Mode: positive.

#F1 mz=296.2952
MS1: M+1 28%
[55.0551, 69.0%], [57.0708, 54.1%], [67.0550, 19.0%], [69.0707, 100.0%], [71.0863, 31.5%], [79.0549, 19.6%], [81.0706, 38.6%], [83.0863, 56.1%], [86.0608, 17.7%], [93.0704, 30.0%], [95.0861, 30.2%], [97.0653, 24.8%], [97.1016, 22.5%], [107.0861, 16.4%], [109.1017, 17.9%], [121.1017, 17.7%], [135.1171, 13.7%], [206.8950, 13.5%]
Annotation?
The ion is C19H38NO+. Confidence 1.00. Retention 879 s. Energy setting: 55.
Fragment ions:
- 135.1171: C10H15+
- 121.1017: C9H13+
- 109.1017: C8H13+
- 107.0861: C8H11+
- 97.1016: C7H13+
- 97.0653: C6H9O+
- 95.0861: C7H11+
- 93.0704: C7H9+
- 86.0608: C4H8NO+
- 83.0863: C6H11+
- 81.0706: C6H9+
- 79.0549: C6H7+
- 71.0863: C5H11+
- 69.0707: C5H9+
- 67.0550: C5H7+
- 57.0708: C4H9+
- 55.0551: C4H7+

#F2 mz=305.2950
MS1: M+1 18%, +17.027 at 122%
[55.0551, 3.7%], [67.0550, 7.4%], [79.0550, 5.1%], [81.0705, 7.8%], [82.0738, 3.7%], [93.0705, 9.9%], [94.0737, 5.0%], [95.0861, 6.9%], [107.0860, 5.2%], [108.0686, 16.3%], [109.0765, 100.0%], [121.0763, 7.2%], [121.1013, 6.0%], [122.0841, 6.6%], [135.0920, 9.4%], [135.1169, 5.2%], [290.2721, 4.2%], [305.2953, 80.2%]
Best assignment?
The ion is C20H37N2+. Confidence 0.91. Retention 879 s. Energy setting: 55.
Fragment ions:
- 305.2953: C20H37N2+ (precursor)
- 135.1169: C10H15+
- 135.0920: C8H11N2+
- 121.1013: C9H13+
- 121.0763: C7H9N2+
- 109.0765: C6H9N2+
- 108.0686: C6H8N2+•
- 107.0860: C8H11+
- 95.0861: C7H11+
- 93.0705: C7H9+
- 81.0705: C6H9+
- 79.0550: C6H7+
- 67.0550: C5H7+
Chance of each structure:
- 4-N-tetradecylbenzene-1,4-diamine, CCCCCCCCCCCCCCNc1ccc(N)cc1 as [M+H]+, p=8%
- CCCCCCCCCCCCCCNc1cc[n+](C)cc1 as [M]+ (in silico), p=4%
- other, p=88%

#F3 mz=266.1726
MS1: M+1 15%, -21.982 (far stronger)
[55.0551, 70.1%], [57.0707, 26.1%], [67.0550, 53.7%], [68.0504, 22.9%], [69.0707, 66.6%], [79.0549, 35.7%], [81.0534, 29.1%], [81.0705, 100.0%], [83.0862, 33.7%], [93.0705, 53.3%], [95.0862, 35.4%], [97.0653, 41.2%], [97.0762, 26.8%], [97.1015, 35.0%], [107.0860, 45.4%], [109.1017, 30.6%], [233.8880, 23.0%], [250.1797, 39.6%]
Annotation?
The ion is C13H25NNaO3+. This ion alone may not settle the call. Confidence 0.93. Retention 884 s. Energy setting: 55.
Fragment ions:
- 109.1017: C8H13+
- 107.0860: C8H11+
- 97.1015: C7H13+
- 97.0653: C6H9O+
- 95.0862: C7H11+
- 93.0705: C7H9+
- 83.0862: C6H11+
- 81.0705: C6H9+
- 79.0549: C6H7+
- 69.0707: C5H9+
- 68.0504: C4H6N+
- 67.0550: C5H7+
- 57.0707: C4H9+
- 55.0551: C4H7+

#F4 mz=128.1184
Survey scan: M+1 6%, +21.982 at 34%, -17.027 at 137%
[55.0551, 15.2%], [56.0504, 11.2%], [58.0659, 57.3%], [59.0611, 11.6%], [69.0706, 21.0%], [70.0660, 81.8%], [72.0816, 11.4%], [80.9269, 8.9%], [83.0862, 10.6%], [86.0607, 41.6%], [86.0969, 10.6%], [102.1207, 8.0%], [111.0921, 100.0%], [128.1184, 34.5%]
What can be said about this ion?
The ion is C6H14N3+. Confidence 1.00. Retention 885 s. Energy setting: 55.
Fragment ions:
- 128.1184: C6H14N3+ (precursor)
- 111.0921: C6H11N2+
- 86.0969: C5H12N+
- 72.0816: C4H10N+
- 70.0660: C4H8N+
- 69.0706: C5H9+
- 59.0611: C2H7N2+
- 58.0659: C3H8N+
- 56.0504: C3H6N+
- 55.0551: C4H7+
Chance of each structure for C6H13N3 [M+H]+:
- 3-(3-aminopropylamino)propanenitrile, N#CCCNCCCN, p=5%
- (2-methyl-1,4,5,6-tetrahydropyrimidin-6-yl)methanamine, CC1=NCCC(CN)N1, p=5%
- other, p=90%

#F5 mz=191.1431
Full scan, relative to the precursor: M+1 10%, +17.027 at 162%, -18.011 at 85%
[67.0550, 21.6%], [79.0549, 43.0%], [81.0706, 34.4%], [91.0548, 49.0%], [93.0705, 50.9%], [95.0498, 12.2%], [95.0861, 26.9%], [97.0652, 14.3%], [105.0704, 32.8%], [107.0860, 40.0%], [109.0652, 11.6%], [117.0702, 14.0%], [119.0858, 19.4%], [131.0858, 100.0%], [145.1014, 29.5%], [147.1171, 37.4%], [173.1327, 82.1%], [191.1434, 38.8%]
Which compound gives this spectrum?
The ion is C13H19O+. Confidence 1.00. Retention 886 s. Energy setting: 55.
Fragment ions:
- 191.1434: C13H19O+ (precursor)
- 173.1327: C13H17+
- 147.1171: C11H15+
- 145.1014: C11H13+
- 131.0858: C10H11+
- 119.0858: C9H11+
- 117.0702: C9H9+
- 109.0652: C7H9O+
- 107.0860: C8H11+
- 105.0704: C8H9+
- 97.0652: C6H9O+
- 95.0861: C7H11+
- 95.0498: C6H7O+
- 93.0705: C7H9+
- 91.0548: C7H7+
- 81.0706: C6H9+
- 79.0549: C6H7+
- 67.0550: C5H7+

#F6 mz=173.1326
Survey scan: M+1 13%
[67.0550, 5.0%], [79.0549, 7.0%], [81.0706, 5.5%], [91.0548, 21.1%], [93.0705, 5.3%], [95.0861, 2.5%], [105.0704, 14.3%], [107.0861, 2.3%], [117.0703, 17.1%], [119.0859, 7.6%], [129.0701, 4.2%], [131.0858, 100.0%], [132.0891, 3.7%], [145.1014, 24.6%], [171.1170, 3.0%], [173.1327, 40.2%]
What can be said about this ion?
The ion is C13H17+. Confidence 0.99. Retention 886 s. Energy setting: 55.
Fragment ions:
- 173.1327: C13H17+ (precursor)
- 145.1014: C11H13+
- 131.0858: C10H11+
- 129.0701: C10H9+
- 119.0859: C9H11+
- 117.0703: C9H9+
- 105.0704: C8H9+
- 93.0705: C7H9+
- 91.0548: C7H7+
- 81.0706: C6H9+
- 79.0549: C6H7+
- 67.0550: C5H7+

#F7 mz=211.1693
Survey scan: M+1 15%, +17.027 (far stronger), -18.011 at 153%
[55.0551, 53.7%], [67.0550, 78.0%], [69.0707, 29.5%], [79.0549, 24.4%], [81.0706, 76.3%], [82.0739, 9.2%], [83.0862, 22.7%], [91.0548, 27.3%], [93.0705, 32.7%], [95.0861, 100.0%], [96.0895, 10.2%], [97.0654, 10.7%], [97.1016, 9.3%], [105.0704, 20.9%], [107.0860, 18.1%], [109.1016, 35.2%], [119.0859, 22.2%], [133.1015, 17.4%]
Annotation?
The ion is C13H23O2+. Confidence 1.00. Retention 886 s. Energy setting: 55.
Fragment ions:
- 133.1015: C10H13+
- 109.1016: C8H13+
- 107.0860: C8H11+
- 105.0704: C8H9+
- 97.1016: C7H13+
- 97.0654: C6H9O+
- 95.0861: C7H11+
- 93.0705: C7H9+
- 91.0548: C7H7+
- 83.0862: C6H11+
- 81.0706: C6H9+
- 79.0549: C6H7+
- 69.0707: C5H9+
- 67.0550: C5H7+
- 55.0551: C4H7+

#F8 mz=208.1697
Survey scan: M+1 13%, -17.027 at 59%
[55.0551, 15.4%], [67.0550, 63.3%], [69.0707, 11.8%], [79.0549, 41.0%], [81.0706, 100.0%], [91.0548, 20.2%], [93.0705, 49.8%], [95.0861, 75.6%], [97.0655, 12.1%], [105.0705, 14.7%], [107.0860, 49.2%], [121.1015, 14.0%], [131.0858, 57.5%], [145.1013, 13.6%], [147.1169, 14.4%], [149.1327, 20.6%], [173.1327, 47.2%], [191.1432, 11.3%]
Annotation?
The ion is C13H22NO+. Confidence 0.97. Retention 886 s. Energy setting: 55.
Fragment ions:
- 191.1432: C13H19O+
- 173.1327: C13H17+
- 149.1327: C11H17+
- 147.1169: C11H15+
- 145.1013: C11H13+
- 131.0858: C10H11+
- 121.1015: C9H13+
- 107.0860: C8H11+
- 105.0705: C8H9+
- 97.0655: C6H9O+
- 95.0861: C7H11+
- 93.0705: C7H9+
- 91.0548: C7H7+
- 81.0706: C6H9+
- 79.0549: C6H7+
- 69.0707: C5H9+
- 67.0550: C5H7+
- 55.0551: C4H7+

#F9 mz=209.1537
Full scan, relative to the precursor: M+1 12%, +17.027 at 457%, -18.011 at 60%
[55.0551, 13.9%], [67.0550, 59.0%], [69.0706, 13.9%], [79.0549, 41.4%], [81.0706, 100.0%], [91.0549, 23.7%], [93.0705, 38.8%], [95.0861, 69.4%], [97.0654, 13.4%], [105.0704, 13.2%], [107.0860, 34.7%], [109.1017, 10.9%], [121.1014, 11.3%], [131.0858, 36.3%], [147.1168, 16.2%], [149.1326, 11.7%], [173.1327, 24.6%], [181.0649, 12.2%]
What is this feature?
The ion is C13H21O2+. Confidence 1.00. Retention 888 s. Energy setting: 55.
Fragment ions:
- 173.1327: C13H17+
- 149.1326: C11H17+
- 147.1168: C11H15+
- 131.0858: C10H11+
- 121.1014: C9H13+
- 109.1017: C8H13+
- 107.0860: C8H11+
- 105.0704: C8H9+
- 97.0654: C6H9O+
- 95.0861: C7H11+
- 93.0705: C7H9+
- 91.0549: C7H7+
- 81.0706: C6H9+
- 79.0549: C6H7+
- 69.0706: C5H9+
- 67.0550: C5H7+
- 55.0551: C4H7+

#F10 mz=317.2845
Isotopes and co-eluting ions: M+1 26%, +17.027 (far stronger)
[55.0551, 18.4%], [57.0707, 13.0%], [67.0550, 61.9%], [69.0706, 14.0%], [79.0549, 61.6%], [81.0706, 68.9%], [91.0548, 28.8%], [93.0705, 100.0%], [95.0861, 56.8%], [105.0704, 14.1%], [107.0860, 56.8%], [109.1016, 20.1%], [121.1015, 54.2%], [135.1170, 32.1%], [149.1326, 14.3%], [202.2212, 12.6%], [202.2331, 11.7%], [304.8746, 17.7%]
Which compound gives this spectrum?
The ion is C22H37O+. Confidence 1.00. Retention 888 s. Energy setting: 55.
Fragment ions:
- 149.1326: C11H17+
- 135.1170: C10H15+
- 121.1015: C9H13+
- 109.1016: C8H13+
- 107.0860: C8H11+
- 105.0704: C8H9+
- 95.0861: C7H11+
- 93.0705: C7H9+
- 91.0548: C7H7+
- 81.0706: C6H9+
- 79.0549: C6H7+
- 69.0706: C5H9+
- 67.0550: C5H7+
- 57.0707: C4H9+
- 55.0551: C4H7+

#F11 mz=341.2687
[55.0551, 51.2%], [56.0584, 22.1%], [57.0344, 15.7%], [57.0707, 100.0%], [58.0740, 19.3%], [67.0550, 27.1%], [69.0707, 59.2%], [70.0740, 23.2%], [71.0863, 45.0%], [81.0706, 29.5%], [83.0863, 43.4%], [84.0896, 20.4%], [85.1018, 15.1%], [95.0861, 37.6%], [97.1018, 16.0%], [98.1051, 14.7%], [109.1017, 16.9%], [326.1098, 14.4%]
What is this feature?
The ion is C20H37O4+. Confidence 0.96. Retention 889 s. Energy setting: 55.
Fragment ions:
- 109.1017: C8H13+
- 97.1018: C7H13+
- 95.0861: C7H11+
- 85.1018: C6H13+
- 83.0863: C6H11+
- 81.0706: C6H9+
- 71.0863: C5H11+
- 69.0707: C5H9+
- 67.0550: C5H7+
- 57.0707: C4H9+
- 57.0344: C3H5O+
- 55.0551: C4H7+

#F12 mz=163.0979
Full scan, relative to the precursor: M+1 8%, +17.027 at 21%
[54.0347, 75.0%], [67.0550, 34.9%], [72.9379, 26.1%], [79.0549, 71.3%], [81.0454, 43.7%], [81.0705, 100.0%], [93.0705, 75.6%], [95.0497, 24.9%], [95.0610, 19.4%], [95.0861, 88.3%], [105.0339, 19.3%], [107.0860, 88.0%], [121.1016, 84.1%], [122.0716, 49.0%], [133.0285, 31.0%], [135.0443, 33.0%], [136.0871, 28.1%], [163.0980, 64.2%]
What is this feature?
The ion is C8H11N4+. Confidence 0.94. Retention 890 s. Energy setting: 55.
Fragment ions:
- 163.0980: C8H11N4+ (precursor)
- 136.0871: C7H10N3+
- 122.0716: C6H8N3+
- 95.0610: C5H7N2+
- 81.0705: C6H9+
- 81.0454: C4H5N2+
- 79.0549: C6H7+
- 67.0550: C5H7+
- 54.0347: C3H4N+

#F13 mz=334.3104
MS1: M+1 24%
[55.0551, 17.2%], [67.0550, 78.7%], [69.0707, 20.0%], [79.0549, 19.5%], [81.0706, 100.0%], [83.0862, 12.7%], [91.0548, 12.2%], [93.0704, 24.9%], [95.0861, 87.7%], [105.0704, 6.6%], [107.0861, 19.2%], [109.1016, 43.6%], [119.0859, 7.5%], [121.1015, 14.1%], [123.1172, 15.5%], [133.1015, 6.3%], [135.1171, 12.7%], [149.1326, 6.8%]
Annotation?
The ion is C22H40NO+. Confidence 1.00. Retention 890 s. Energy setting: 55.
Fragment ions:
- 149.1326: C11H17+
- 135.1171: C10H15+
- 133.1015: C10H13+
- 123.1172: C9H15+
- 121.1015: C9H13+
- 119.0859: C9H11+
- 109.1016: C8H13+
- 107.0861: C8H11+
- 105.0704: C8H9+
- 95.0861: C7H11+
- 93.0704: C7H9+
- 91.0548: C7H7+
- 83.0862: C6H11+
- 81.0706: C6H9+
- 79.0549: C6H7+
- 69.0707: C5H9+
- 67.0550: C5H7+
- 55.0551: C4H7+

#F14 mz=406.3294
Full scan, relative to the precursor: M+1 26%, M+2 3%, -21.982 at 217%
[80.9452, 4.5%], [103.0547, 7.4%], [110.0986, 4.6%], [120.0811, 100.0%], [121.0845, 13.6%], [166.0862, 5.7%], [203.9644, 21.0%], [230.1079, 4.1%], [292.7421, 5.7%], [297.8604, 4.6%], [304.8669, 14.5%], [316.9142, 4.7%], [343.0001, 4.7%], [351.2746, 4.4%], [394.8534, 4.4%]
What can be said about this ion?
The ion is C23H45NNaO3+. This ion alone may not settle the call. Confidence 0.98. Retention 892 s. Energy setting: 55.
Fragment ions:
- 120.0811: C8H10N+
- 103.0547: C8H7+

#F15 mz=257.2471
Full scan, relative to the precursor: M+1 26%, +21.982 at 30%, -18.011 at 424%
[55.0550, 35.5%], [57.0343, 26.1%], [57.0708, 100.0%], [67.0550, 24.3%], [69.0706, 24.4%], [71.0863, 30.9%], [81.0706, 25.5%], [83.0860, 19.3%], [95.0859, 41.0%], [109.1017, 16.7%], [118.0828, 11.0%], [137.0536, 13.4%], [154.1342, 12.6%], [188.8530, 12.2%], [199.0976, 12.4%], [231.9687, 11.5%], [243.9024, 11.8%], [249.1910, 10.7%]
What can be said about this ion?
The ion is C16H33O2+. Confidence 0.94. Retention 893 s. Energy setting: 55.
Fragment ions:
- 109.1017: C8H13+
- 95.0859: C7H11+
- 83.0860: C6H11+
- 81.0706: C6H9+
- 71.0863: C5H11+
- 69.0706: C5H9+
- 67.0550: C5H7+
- 57.0708: C4H9+
- 57.0343: C3H5O+
- 55.0550: C4H7+
Chance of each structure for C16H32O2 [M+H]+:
- Palmitic acid, CCCCCCCCCCCCCCCC(=O)O, p=18%
- other, p=82%

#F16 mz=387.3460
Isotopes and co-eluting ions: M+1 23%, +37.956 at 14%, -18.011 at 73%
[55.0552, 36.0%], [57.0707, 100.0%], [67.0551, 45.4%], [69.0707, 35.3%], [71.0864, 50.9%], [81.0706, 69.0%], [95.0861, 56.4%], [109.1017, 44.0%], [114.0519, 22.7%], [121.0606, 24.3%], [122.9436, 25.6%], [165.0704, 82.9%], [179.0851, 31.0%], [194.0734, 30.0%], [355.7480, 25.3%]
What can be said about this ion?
C23H47O4+; most likely C23H46O4 as [M+H]+. No structure assigned. Confidence 0.92. Retention 897 s. Energy setting: 55.
Fragment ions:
- 109.1017: C8H13+
- 95.0861: C7H11+
- 81.0706: C6H9+
- 71.0864: C5H11+
- 69.0707: C5H9+
- 67.0551: C5H7+
- 57.0707: C4H9+
- 55.0552: C4H7+

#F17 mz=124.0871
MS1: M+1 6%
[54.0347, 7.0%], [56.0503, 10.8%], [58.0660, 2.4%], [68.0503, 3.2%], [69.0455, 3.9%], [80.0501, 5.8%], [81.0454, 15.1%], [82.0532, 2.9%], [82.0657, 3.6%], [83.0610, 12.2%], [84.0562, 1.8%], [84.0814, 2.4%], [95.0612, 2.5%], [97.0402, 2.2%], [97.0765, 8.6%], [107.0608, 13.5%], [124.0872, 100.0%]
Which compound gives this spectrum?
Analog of 5-methylcytosine (Cc1cnc(=O)[nH]c1N); mass difference -1.9793, +CH2 -O. Ion C6H10N3+, neutral C6H9N3. The scaffold is a hypothesis. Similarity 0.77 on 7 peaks. Retention 900 s. Energy setting: 55.
Fragment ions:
- 124.0872: C6H10N3+ (precursor)
- 107.0608: C6H7N2+
- 83.0610: C4H7N2+
- 81.0454: C4H5N2+
- 80.0501: C5H6N+
- 69.0455: C3H5N2+
- 56.0503: C3H6N+
- 54.0347: C3H4N+

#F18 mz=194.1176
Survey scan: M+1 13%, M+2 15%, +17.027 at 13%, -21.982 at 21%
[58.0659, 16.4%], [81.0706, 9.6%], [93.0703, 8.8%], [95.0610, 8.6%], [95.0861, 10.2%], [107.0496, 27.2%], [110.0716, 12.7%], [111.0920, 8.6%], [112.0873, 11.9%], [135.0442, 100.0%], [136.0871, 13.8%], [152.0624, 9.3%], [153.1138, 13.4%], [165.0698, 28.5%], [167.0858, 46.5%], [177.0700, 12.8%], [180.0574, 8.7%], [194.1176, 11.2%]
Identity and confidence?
The ion is C11H16NO2+. Confidence 0.98. Retention 901 s. Energy setting: 55.
Fragment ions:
- 194.1176: C11H16NO2+ (precursor)
- 135.0442: C8H7O2+
- 107.0496: C7H7O+
- 95.0861: C7H11+
- 93.0703: C7H9+
- 81.0706: C6H9+
- 58.0659: C3H8N+

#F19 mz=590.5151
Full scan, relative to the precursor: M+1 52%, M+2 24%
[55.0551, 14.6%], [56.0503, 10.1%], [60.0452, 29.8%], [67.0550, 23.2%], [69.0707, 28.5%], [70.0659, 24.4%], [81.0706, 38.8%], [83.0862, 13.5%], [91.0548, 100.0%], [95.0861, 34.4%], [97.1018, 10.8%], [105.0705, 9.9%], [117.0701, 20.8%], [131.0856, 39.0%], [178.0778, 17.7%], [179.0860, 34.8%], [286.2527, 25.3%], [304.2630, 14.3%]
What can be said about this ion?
C37H68NO4+; most likely C37H67NO4 as [M+H]+. No structure assigned. Confidence 0.93. Retention 903 s. Energy setting: 55.
Fragment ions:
- 179.0860: C14H11+
- 178.0778: C14H10+•
- 131.0856: C10H11+
- 117.0701: C9H9+
- 105.0705: C8H9+
- 97.1018: C7H13+
- 95.0861: C7H11+
- 91.0548: C7H7+
- 83.0862: C6H11+
- 81.0706: C6H9+
- 70.0659: C4H8N+
- 69.0707: C5H9+
- 67.0550: C5H7+
- 60.0452: C2H6NO+
- 56.0503: C3H6N+
- 55.0551: C4H7+

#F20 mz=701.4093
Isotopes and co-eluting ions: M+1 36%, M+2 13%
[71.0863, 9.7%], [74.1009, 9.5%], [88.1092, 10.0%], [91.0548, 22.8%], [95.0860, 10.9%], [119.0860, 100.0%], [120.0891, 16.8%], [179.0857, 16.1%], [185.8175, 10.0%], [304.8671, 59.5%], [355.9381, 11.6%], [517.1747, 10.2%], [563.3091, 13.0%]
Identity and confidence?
C42H63KO4P+; most likely C42H63O4P as [M+K]+. No structure assigned. This ion alone may not settle the call. Confidence 0.90. Retention 904 s. Energy setting: 55.
Fragment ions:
- 563.3091: C33H49KO3P+
- 179.0857: C14H11+
- 119.0860: C9H11+
- 95.0860: C7H11+
- 91.0548: C7H7+
- 71.0863: C5H11+

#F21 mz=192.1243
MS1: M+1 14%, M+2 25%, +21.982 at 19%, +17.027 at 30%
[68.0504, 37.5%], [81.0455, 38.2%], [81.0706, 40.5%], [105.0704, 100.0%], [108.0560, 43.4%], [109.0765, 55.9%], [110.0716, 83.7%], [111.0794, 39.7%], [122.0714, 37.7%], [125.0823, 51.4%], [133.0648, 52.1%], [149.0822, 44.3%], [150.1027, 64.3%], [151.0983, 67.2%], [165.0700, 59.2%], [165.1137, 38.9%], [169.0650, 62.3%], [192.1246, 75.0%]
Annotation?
The ion is C9H14N5+. Confidence 0.99. Retention 911 s. Energy setting: 55.
Fragment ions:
- 192.1246: C9H14N5+ (precursor)
- 165.1137: C8H13N4+
- 151.0983: C7H11N4+
- 150.1027: C8H12N3+
- 149.0822: C7H9N4+
- 133.0648: C7H7N3+•
- 125.0823: C5H9N4+
- 122.0714: C6H8N3+
- 110.0716: C5H8N3+
- 109.0765: C6H9N2+
- 108.0560: C5H6N3+
- 81.0706: C6H9+
- 81.0455: C4H5N2+
- 68.0504: C4H6N+

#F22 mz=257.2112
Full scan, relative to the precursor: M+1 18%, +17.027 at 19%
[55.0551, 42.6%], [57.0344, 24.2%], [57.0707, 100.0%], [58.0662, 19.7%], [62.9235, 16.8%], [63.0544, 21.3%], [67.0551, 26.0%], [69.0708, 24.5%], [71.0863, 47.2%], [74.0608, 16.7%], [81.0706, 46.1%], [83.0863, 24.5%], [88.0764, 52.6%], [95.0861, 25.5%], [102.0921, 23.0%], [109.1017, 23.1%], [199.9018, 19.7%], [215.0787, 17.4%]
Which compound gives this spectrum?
The ion is C15H29O3+. Confidence 0.99. Retention 912 s. Energy setting: 55.
Fragment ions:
- 109.1017: C8H13+
- 95.0861: C7H11+
- 83.0863: C6H11+
- 81.0706: C6H9+
- 71.0863: C5H11+
- 69.0708: C5H9+
- 67.0551: C5H7+
- 57.0707: C4H9+
- 57.0344: C3H5O+
- 55.0551: C4H7+

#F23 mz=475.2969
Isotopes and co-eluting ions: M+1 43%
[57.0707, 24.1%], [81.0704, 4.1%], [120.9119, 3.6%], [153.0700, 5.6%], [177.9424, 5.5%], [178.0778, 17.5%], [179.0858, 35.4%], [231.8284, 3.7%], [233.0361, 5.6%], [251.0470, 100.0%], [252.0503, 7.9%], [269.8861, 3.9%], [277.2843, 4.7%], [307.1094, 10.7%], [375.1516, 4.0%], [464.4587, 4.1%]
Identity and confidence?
C28H44O4P+; most likely C28H43O4P as [M+H]+. No structure assigned. Confidence 0.95. Retention 913 s. Energy setting: 55.
Fragment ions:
- 251.0470: C12H12O4P+
- 179.0858: C14H11+
- 178.0778: C14H10+•
- 153.0700: C12H9+
- 81.0704: C6H9+
- 57.0707: C4H9+
Chance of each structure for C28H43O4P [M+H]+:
- bis(2,4-ditert-butylphenyl) hydrogen phosphate, CC(C)(C)c1ccc(OP(=O)(O)Oc2ccc(C(C)(C)C)cc2C(C)(C)C)c(C(C)(C)C)c1, p=40%
- CC(C)(C)CC(C)(C)c1ccc(OP(=O)(O)Oc2ccc(C(C)(C)CC(C)(C)C)cc2)cc1, p=12%
- bis(2,6-ditert-butylphenyl) hydrogen phosphate, CC(C)(C)c1cccc(C(C)(C)C)c1OP(=O)(O)Oc1c(C(C)(C)C)cccc1C(C)(C)C, p=6%
- bis(4-tert-butylphenyl) 2-ethylhexyl phosphate, CCCCC(CC)COP(=O)(Oc1ccc(C(C)(C)C)cc1)Oc1ccc(C(C)(C)C)cc1, p=4%
- bis(3,5-ditert-butylphenyl) hydrogen phosphate, CC(C)(C)c1cc(OP(=O)(O)Oc2cc(C(C)(C)C)cc(C(C)(C)C)c2)cc(C(C)(C)C)c1, p=3%
- other, p=35%

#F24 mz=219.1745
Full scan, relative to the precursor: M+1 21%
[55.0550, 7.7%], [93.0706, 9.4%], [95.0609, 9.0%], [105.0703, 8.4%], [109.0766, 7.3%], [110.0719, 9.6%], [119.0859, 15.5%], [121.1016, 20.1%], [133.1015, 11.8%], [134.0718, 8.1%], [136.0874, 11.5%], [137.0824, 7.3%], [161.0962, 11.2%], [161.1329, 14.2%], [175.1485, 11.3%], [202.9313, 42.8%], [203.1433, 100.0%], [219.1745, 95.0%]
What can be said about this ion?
The ion is C15H23O+. Confidence 1.00. Retention 915 s. Energy setting: 55.
Fragment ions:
- 219.1745: C15H23O+ (precursor)
- 203.1433: C14H19O+
- 175.1485: C13H19+
- 161.1329: C12H17+
- 161.0962: C11H13O+
- 133.1015: C10H13+
- 121.1016: C9H13+
- 119.0859: C9H11+
- 105.0703: C8H9+
- 93.0706: C7H9+
- 55.0550: C4H7+
Chance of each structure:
- 3,5-Di-tert-butyl-4-hydroxybenzyl alcohol, CC(C)(C)c1cc(CO)cc(C(C)(C)C)c1O as [M+H-H2O]+, p=10%
- beta-Sinensal, C=CC(=C)CCC=C(C)CCC=C(C)C=O as [M+H]+, p=4%
- other, p=86%

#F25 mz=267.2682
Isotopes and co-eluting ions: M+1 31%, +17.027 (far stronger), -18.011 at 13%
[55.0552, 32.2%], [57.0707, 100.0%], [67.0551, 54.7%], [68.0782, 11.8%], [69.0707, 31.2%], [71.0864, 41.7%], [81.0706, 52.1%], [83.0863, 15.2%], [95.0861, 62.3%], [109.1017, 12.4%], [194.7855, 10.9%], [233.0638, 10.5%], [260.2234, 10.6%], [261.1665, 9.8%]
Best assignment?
The ion is C18H35O+. Confidence 1.00. Retention 924 s. Energy setting: 55.
Fragment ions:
- 109.1017: C8H13+
- 95.0861: C7H11+
- 83.0863: C6H11+
- 81.0706: C6H9+
- 71.0864: C5H11+
- 69.0707: C5H9+
- 67.0551: C5H7+
- 57.0707: C4H9+
- 55.0552: C4H7+

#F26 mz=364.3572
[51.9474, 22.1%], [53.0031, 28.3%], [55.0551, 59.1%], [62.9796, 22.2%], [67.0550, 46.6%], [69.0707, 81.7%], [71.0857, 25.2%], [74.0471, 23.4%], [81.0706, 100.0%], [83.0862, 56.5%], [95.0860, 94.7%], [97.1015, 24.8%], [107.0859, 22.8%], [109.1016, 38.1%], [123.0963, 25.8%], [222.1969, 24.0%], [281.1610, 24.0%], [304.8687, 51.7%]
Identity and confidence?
The ion is C24H46NO+. Confidence 1.00. Retention 929 s. Energy setting: 55.
Fragment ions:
- 109.1016: C8H13+
- 107.0859: C8H11+
- 97.1015: C7H13+
- 95.0860: C7H11+
- 83.0862: C6H11+
- 81.0706: C6H9+
- 71.0857: C5H11+
- 69.0707: C5H9+
- 67.0550: C5H7+
- 55.0551: C4H7+
- 53.0031: C3HO+

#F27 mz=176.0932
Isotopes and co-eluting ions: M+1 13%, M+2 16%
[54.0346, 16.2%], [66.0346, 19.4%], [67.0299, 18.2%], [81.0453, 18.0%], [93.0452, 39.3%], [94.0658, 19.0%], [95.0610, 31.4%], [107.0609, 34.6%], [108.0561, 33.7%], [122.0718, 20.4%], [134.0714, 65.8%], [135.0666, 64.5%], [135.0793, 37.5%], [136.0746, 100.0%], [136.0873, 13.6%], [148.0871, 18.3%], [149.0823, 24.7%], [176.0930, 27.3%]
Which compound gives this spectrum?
The ion is C8H10N5+. Confidence 0.99. Retention 936 s. Energy setting: 55.
Fragment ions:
- 176.0930: C8H10N5+ (precursor)
- 149.0823: C7H9N4+
- 136.0873: C7H10N3+
- 136.0746: C6H8N4+•
- 135.0793: C7H9N3+•
- 135.0666: C6H7N4+
- 134.0714: C7H8N3+
- 122.0718: C6H8N3+
- 108.0561: C5H6N3+
- 107.0609: C6H7N2+
- 95.0610: C5H7N2+
- 94.0658: C6H8N+
- 93.0452: C5H5N2+
- 81.0453: C4H5N2+
- 67.0299: C3H3N2+
- 66.0346: C4H4N+
- 54.0346: C3H4N+

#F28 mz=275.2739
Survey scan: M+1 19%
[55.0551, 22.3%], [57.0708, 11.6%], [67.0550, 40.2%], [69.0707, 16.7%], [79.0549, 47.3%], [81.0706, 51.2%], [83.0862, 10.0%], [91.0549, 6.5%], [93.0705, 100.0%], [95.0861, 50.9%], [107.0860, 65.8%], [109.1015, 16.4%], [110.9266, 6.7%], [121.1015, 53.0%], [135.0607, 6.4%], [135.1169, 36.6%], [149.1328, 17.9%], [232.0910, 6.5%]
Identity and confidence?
The ion is C20H35+. Confidence 1.00. Retention 953 s. Energy setting: 55.
Fragment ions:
- 149.1328: C11H17+
- 135.1169: C10H15+
- 121.1015: C9H13+
- 109.1015: C8H13+
- 107.0860: C8H11+
- 95.0861: C7H11+
- 93.0705: C7H9+
- 91.0549: C7H7+
- 83.0862: C6H11+
- 81.0706: C6H9+
- 79.0549: C6H7+
- 69.0707: C5H9+
- 67.0550: C5H7+
- 57.0708: C4H9+
- 55.0551: C4H7+
Chance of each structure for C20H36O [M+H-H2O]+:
- icosa-9,11,14-trien-8-ol, CCCCCC=CCC=CC=CC(O)CCCCCCC, p=6%
- 6R,7S-Epoxy-3Z,9Z-eicosadiene, CCC=CCC1OC1CC=CCCCCCCCCCC, p=4%
- other, p=90%

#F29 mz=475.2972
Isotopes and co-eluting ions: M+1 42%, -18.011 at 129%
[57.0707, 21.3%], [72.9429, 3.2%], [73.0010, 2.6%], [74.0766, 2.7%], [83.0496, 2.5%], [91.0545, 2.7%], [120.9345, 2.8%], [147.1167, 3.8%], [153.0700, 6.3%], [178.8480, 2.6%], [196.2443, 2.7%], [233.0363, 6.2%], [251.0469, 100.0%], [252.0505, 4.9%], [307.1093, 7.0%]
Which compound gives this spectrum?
C28H44O4P+; most likely C28H43O4P as [M+H]+. No structure assigned. Confidence 0.97. Retention 955 s. Energy setting: 55.
Fragment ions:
- 251.0469: C12H12O4P+
- 233.0363: C12H10O3P+
- 153.0700: C12H9+
- 57.0707: C4H9+
Chance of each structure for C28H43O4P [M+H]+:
- bis(2,4-ditert-butylphenyl) hydrogen phosphate, CC(C)(C)c1ccc(OP(=O)(O)Oc2ccc(C(C)(C)C)cc2C(C)(C)C)c(C(C)(C)C)c1, p=40%
- CC(C)(C)CC(C)(C)c1ccc(OP(=O)(O)Oc2ccc(C(C)(C)CC(C)(C)C)cc2)cc1, p=12%
- bis(2,6-ditert-butylphenyl) hydrogen phosphate, CC(C)(C)c1cccc(C(C)(C)C)c1OP(=O)(O)Oc1c(C(C)(C)C)cccc1C(C)(C)C, p=6%
- bis(4-tert-butylphenyl) 2-ethylhexyl phosphate, CCCCC(CC)COP(=O)(Oc1ccc(C(C)(C)C)cc1)Oc1ccc(C(C)(C)C)cc1, p=4%
- bis(3,5-ditert-butylphenyl) hydrogen phosphate, CC(C)(C)c1cc(OP(=O)(O)Oc2cc(C(C)(C)C)cc(C(C)(C)C)c2)cc(C(C)(C)C)c1, p=3%
- other, p=35%

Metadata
Sample origin: Bacteroides thetaiotaomicron
MS platform: Thermo Q-Exactive HF
Study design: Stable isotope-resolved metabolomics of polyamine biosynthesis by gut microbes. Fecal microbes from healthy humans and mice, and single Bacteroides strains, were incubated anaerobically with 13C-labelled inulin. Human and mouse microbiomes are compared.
Method: Fmoc-derivatization-LC-HRMS
Time: 24 h
Strain: ATCC 29148
Treatment: 13C-labelled inulin tracer
Material: microbial cells
Dataset: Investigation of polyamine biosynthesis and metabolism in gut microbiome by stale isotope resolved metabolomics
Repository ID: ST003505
